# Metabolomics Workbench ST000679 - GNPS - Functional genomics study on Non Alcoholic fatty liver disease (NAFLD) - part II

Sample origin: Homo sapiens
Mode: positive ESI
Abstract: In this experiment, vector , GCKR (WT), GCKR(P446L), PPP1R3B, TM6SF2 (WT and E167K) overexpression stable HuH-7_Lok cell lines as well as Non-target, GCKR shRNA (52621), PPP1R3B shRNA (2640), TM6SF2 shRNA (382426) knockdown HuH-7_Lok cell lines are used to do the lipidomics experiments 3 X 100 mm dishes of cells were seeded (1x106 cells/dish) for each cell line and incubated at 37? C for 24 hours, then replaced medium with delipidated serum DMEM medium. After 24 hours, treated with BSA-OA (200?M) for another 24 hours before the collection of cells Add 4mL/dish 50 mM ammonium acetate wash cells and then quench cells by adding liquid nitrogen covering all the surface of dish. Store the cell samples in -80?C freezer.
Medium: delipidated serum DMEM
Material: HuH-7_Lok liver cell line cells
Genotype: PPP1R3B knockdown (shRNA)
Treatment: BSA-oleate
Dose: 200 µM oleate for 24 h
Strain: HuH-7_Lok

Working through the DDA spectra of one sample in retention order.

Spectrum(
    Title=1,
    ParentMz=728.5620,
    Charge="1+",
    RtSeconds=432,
    peak_list=[(292.3014,1),(305.2831,1),(339.2893,43,"C21H39O3+"),(365.3018,1),(390.2770,26,"C20H41NO4P+"),(462.3007,2,"C23H45NO6P+"),(464.3148,1),(587.5393,16,"C39H71O3+"),(710.5646,1),(728.5599,100,"C41H79NO7P+ precursor")]
)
Lipid PE O-36:3 (C41H78NO7P, [M+H]+); chains and positions are not fixed. Estimated probability 0.94.

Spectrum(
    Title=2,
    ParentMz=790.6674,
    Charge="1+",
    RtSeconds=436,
    peak_list=[(125.0001,5,"C2H6O4P+"),(184.0731,100,"C5H15NO4P+"),(185.0763,48),(186.0778,21),(605.5514,6),(788.0981,9)]
)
Lipid: PC O-37:0 (C45H92NO7P, [M+H]+).

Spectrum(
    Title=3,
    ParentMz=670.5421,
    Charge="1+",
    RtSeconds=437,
    peak_list=[(121.1026,2),(171.1189,2),(173.1268,2),(215.1825,2),(233.2257,2),(251.2390,2),(293.2274,5,"C22H29+"),(311.2396,10),(325.2735,67,"C20H37O3+"),(361.2780,2),(385.2740,24,"C25H37O3+"),(635.5035,13,"C42H67O4+"),(653.5125,15,"C42H69O5+"),(670.5394,100,"C42H72NO5+ precursor")]
)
diacylglycerol; DG 17:1_22:6; C42H68O5; [M+NH4]+.

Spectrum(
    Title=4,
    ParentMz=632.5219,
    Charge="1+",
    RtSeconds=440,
    peak_list=[(235.2003,5),(271.2382,10),(287.2359,5,"C20H31O+"),(289.2519,6,"C20H33O+"),(309.2423,100,"C19H33O3+"),(311.2592,18,"C19H35O3+"),(313.2708,20),(337.2814,5),(339.2888,12,"C21H39O3+"),(361.2736,8,"C23H37O3+"),(363.2885,70,"C23H39O3+"),(523.4728,8,"C33H63O4+"),(597.4855,75,"C39H65O4+"),(615.5044,59)]
)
Lipid: DG 16:2_20:3 (C39H66O5, [M+NH4]+).

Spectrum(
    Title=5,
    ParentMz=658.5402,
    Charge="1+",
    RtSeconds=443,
    peak_list=[(227.1780,3),(257.2472,3),(269.2260,2),(293.2269,8,"C22H29+"),(311.2472,20),(313.2740,100,"C19H37O3+"),(385.2744,22,"C25H37O3+"),(387.2899,3),(623.5044,14,"C41H67O4+"),(641.5143,23,"C41H69O5+"),(658.5398,45,"C41H72NO5+ precursor")]
)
Ion formula C41H72NO5+; adduct and structure open. Likely class: Glycerolipids. Estimated probability 1.00.

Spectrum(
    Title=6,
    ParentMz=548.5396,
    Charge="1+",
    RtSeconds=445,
    peak_list=[(236.2358,2),(252.2681,8,"C17H34N+"),(264.2680,77,"C18H34N+"),(282.2788,11,"C18H36NO+"),(284.2953,2),(518.5329,3),(530.5281,12,"C36H68NO+"),(548.5410,100,"C36H70NO2+ precursor")]
)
Ion formula C36H70NO2+; adduct and structure open. Likely class: Sphingolipids. Estimated probability 1.00.

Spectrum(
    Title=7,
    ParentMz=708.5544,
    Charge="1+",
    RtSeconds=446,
    peak_list=[(121.1008,2),(131.0849,2),(159.1165,2),(205.1949,3,"C15H25+"),(271.2402,7),(289.2522,3,"C20H33O+"),(293.2265,5,"C22H29+"),(311.2365,6,"C22H31O+"),(363.2897,56,"C23H39O3+"),(365.3062,2),(385.2734,59,"C25H37O3+"),(673.5195,10,"C45H69O4+"),(691.5294,24,"C45H71O5+"),(708.5559,100,"C45H74NO5+ precursor")]
)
[M+NH4]+ of DG 20:3_22:6, C45H70O5 (rule-based lipid annotation).

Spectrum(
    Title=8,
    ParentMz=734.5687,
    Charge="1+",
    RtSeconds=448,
    peak_list=[(184.0730,15,"C5H15NO4P+"),(389.3078,2),(593.5519,57,"C38H73O4+"),(734.5706,100,"C40H81NO8P+ precursor")]
)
Ion formula C40H81NO8P+; adduct and structure open. Likely class: Glycerophospholipids. Estimated probability 1.00.

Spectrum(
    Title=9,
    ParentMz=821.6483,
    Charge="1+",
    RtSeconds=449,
    peak_list=[(638.5865,12),(680.5726,4),(681.5861,6),(761.4877,1),(762.5764,23,"C43H82NNaO6P+"),(763.5936,1),(802.6399,1),(819.0300,1),(821.6489,100,"C46H91N2NaO6P+ precursor")]
)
C46H91N2NaO6P+; most likely C46H91N2O6P as [M+Na]+. No structure assigned. Likely class: Sphingolipids. Estimated probability 0.96.

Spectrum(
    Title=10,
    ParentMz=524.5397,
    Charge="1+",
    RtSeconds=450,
    peak_list=[(223.1687,1),(240.2684,1,"C16H34N+"),(256.2653,8,"C16H34NO+"),(268.2999,29,"C18H38N+"),(286.3096,7,"C18H40NO+"),(506.5321,25,"C34H68NO+"),(522.8835,1),(524.5415,100,"C34H70NO2+ precursor")]
)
C34H70NO2+; most likely C34H69NO2 as [M+H]+. No structure assigned. Estimated probability 0.99.
Possible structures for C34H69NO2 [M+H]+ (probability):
  N-[(2S,3R)-3-hydroxyoctadecan-2-yl]hexadecanamide, CCCCCCCCCCCCCCCC(=O)NC(C)C(O)CCCCCCCCCCCCCCC (0.30)
  other (0.70)

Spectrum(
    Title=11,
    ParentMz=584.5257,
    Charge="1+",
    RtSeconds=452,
    peak_list=[(219.2113,3),(237.2220,4),(239.2370,3),(257.2477,2),(285.2432,6,"C17H33O3+"),(311.2584,55,"C19H35O3+"),(313.2734,100,"C19H37O3+"),(339.2895,5,"C21H39O3+"),(549.4872,75,"C35H65O4+"),(567.4997,9,"C35H67O5+"),(584.5255,14,"C35H70NO5+ precursor")]
)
Fragments are those of a diacylglycerol. Mass fits DG 16:0_16:1, C35H66O5, as [M+NH4]+.

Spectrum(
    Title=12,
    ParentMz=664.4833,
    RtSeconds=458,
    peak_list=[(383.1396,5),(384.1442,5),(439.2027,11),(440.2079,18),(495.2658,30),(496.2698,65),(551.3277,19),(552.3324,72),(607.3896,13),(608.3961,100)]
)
No confident match or formula.

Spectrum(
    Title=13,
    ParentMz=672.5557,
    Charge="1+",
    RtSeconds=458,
    peak_list=[(271.2604,2),(293.2268,5,"C22H29+"),(311.2396,7),(325.2756,4,"C20H37O3+"),(327.2902,66,"C20H39O3+"),(349.2775,4),(363.2929,4),(385.2728,12,"C25H37O3+"),(637.5164,11,"C42H69O4+"),(655.5332,20,"C42H71O5+"),(672.5548,100,"C42H74NO5+ precursor")]
)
diacylglycerol; DG 17:0_22:6; C42H70O5; [M+NH4]+.

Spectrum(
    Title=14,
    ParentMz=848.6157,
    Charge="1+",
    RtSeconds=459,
    peak_list=[(184.0737,6,"C5H15NO4P+"),(421.3703,4),(707.5956,65),(790.6301,35),(848.6239,100,"C49H87NO8P+ precursor")]
)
Formula only (level 4): ion C49H87NO8P+; adduct uncertain.

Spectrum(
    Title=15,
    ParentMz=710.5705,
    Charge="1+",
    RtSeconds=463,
    peak_list=[(161.1289,1),(227.1786,2),(269.2247,1),(273.2587,2),(293.2220,3),(311.2405,6),(313.2714,1),(363.2903,6,"C23H39O3+"),(365.3047,47,"C23H41O3+"),(385.2735,14,"C25H37O3+"),(387.2899,5,"C25H39O3+"),(675.5309,12),(693.5462,20,"C45H73O5+"),(710.5710,100,"C45H76NO5+ precursor")]
)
diacylglycerol; DG 42:8; C45H72O5; [M+NH4]+.

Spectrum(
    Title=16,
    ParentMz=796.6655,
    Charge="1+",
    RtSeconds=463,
    peak_list=[(184.0736,7),(250.2529,16,"C17H32N+"),(262.2527,4,"C18H32N+"),(264.2703,3),(598.5895,13),(600.6061,2),(616.6008,45,"C41H78NO2+"),(634.6099,5,"C41H80NO3+"),(655.5687,27),(778.6556,100,"C47H88NO7+")]
)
C47H90NO8+; most likely C47H89NO8 as [M+H]+. No structure assigned. Likely class: Sphingolipids. Estimated probability 0.99.

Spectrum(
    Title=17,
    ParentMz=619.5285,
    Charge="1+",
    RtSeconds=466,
    peak_list=[(285.2446,2),(289.2527,3,"C20H33O+"),(311.2593,2),(313.2733,6,"C19H37O3+"),(337.2724,5,"C21H37O3+"),(339.2883,21,"C21H39O3+"),(363.2924,4),(365.3049,3,"C23H41O3+"),(509.4722,2),(527.4820,8,"C36H63O2+"),(545.4922,4,"C36H65O3+"),(601.5190,61,"C39H69O4+"),(619.5310,100,"C39H71O5+ precursor")]
)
Ion formula C39H71O5+; adduct and structure open. Likely class: Glycerolipids. Estimated probability 1.00.

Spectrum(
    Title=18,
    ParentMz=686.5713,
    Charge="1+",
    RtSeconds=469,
    peak_list=[(295.2419,6,"C22H31+"),(313.2561,14),(339.2897,100,"C21H39O3+"),(363.2888,3),(365.3046,6,"C23H41O3+"),(387.2902,17,"C25H39O3+"),(651.5333,16,"C43H71O4+"),(669.5461,29,"C43H73O5+"),(686.5714,75,"C43H76NO5+ precursor")]
)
Head-group and chain ions give diacylglycerol: DG 18:1_22:5, C43H72O5, [M+NH4]+.

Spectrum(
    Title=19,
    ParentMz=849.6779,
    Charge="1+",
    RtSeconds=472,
    peak_list=[(666.6171,11),(708.6011,1,"C41H84NNaO4P+"),(790.6100,18,"C45H86NNaO6P+"),(849.6791,100,"C48H95N2NaO6P+ precursor")]
)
Lipid SM 43:2;O2 (C48H95N2O6P, [M+Na]+); chains and positions are not fixed. Estimated probability 0.96.

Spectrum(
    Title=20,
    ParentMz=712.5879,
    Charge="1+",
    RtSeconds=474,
    peak_list=[(185.1306,1),(241.1951,2),(255.2096,1),(321.2561,5,"C24H33+"),(337.2719,2),(339.2885,44,"C21H39O3+"),(361.2732,2,"C23H37O3+"),(363.2896,1),(389.3069,5,"C25H41O3+"),(391.3169,5),(413.3071,14,"C27H41O3+"),(677.5473,42,"C45H73O4+"),(695.5590,48,"C45H75O5+"),(712.5878,100,"C45H78NO5+ precursor")]
)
DG 18:1_24:6, C45H74O5, [M+NH4]+; diacylglycerol by its class-specific fragments.

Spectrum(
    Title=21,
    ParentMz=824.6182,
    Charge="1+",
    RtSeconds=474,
    peak_list=[(184.0727,38,"C5H15NO4P+"),(395.3505,7,"C25H47O3+"),(640.6035,5,"C43H78NO2+"),(641.6010,37,"C40H82O3P+"),(683.5948,100,"C45H79O4+"),(764.5902,7),(765.5936,77),(822.0270,3)]
)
Ion formula C47H87NO8P+; adduct and structure open. Likely class: Glycerophospholipids. Estimated probability 0.96.

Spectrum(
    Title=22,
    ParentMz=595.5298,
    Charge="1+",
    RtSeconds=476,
    peak_list=[(239.2369,3),(264.2690,8),(265.2684,11),(313.2743,64,"C19H37O3+"),(339.2903,55,"C21H39O3+"),(559.5639,3),(577.5225,100,"C37H69O4+"),(595.5318,47,"C37H71O5+ precursor")]
)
Best ion formula, uncertain: C37H71O5+.

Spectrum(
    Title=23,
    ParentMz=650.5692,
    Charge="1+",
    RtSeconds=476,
    peak_list=[(277.2538,2),(299.2602,4),(325.2745,13,"C20H37O3+"),(327.2898,3),(337.2772,3),(339.2909,58,"C21H39O3+"),(351.2907,41,"C22H39O3+"),(353.3064,5,"C22H41O3+"),(365.3070,12,"C23H41O3+"),(379.3233,2),(615.5364,100,"C40H71O4+"),(632.6301,4),(633.5479,28,"C40H73O5+"),(650.5740,66,"C40H76NO5+ precursor")]
)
[M+NH4]+ of DG 18:1_19:2, C40H72O5 (rule-based lipid annotation).

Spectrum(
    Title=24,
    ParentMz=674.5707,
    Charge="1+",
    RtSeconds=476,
    peak_list=[(283.2439,3,"C21H31+"),(301.2539,8,"C21H33O+"),(313.2550,3),(325.2727,4,"C20H37O3+"),(327.2895,24,"C20H39O3+"),(339.2906,66,"C21H39O3+"),(351.2908,5,"C22H39O3+"),(353.3021,5),(363.2935,3),(375.2903,11,"C24H39O3+"),(387.2912,4,"C25H39O3+"),(639.5382,18,"C42H71O4+"),(657.5433,28,"C42H73O5+"),(674.5750,100,"C42H76NO5+ precursor")]
)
diacylglycerol; DG 39:5; C42H72O5; [M+NH4]+.

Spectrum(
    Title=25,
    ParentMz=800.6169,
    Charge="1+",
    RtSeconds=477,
    peak_list=[(184.0734,26,"C5H15NO4P+"),(659.5976,100,"C43H79O4+")]
)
Ion formula C45H87NO8P+; adduct and structure open. Likely class: Glycerophospholipids. Estimated probability 0.98.

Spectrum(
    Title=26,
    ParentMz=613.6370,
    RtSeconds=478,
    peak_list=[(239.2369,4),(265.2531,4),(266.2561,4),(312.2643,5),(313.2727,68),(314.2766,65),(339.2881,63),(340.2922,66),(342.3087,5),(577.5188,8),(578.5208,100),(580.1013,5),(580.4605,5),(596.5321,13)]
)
Not annotated.

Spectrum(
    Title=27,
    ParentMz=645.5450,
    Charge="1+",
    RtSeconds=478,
    peak_list=[(121.1010,1),(205.1953,1,"C15H25+"),(247.2437,1),(261.2576,1),(271.2409,4,"C20H31+"),(289.2520,10,"C20H33O+"),(339.2896,31,"C21H39O3+"),(363.2878,4,"C23H39O3+"),(535.4833,1),(553.4983,6,"C38H65O2+"),(561.4893,1,"C36H65O4+"),(571.5068,1),(627.5336,21,"C41H71O4+"),(645.5446,100,"C41H73O5+ precursor")]
)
Ion formula C41H73O5+; adduct and structure open. Likely class: Glycerolipids. Estimated probability 1.00.

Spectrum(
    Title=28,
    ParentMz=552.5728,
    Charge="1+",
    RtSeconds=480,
    peak_list=[(240.2705,2),(264.2694,3,"C18H34N+"),(268.3008,31,"C18H38N+"),(284.2963,9,"C18H38NO+"),(286.3105,4,"C18H40NO+"),(312.3286,2),(534.5602,35,"C36H72NO+"),(552.5716,100,"C36H74NO2+ precursor")]
)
C36H74NO2+; most likely C36H73NO2 as [M+H]+. No structure assigned. Estimated probability 0.98.
Possible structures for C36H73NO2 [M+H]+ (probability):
  N-[(2S,3R)-3-hydroxyoctadecan-2-yl]octadecanamide, CCCCCCCCCCCCCCCCCC(=O)NC(C)C(O)CCCCCCCCCCCCCCC (0.30)
  N-(12-hydroxyoctadecyl)octadecanamide, CCCCCCCCCCCCCCCCCC(=O)NCCCCCCCCCCCC(O)CCCCCC (0.04)
  other (0.66)

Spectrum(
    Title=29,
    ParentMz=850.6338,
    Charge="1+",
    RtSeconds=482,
    peak_list=[(423.3846,10,"C27H51O3+"),(709.6145,100,"C47H81O4+"),(850.6357,82,"C49H89NO8P+ precursor")]
)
Ion formula C49H89NO8P+; adduct and structure open. Likely class: Glycerophospholipids. Estimated probability 0.97.

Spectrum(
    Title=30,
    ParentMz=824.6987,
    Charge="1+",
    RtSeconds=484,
    peak_list=[(184.0727,3),(264.2675,3),(278.2832,19,"C19H36N+"),(296.2933,2),(397.3658,7,"C25H49O3+"),(619.6016,2),(626.6234,14,"C43H80NO+"),(628.6451,2),(641.5886,2),(644.6334,47,"C43H82NO2+"),(662.6442,6,"C43H84NO3+"),(683.5969,73),(765.5724,17),(806.6873,100,"C49H92NO7+")]
)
C49H94NO8+; most likely C49H93NO8 as [M+H]+. No structure assigned. Estimated probability 0.93.
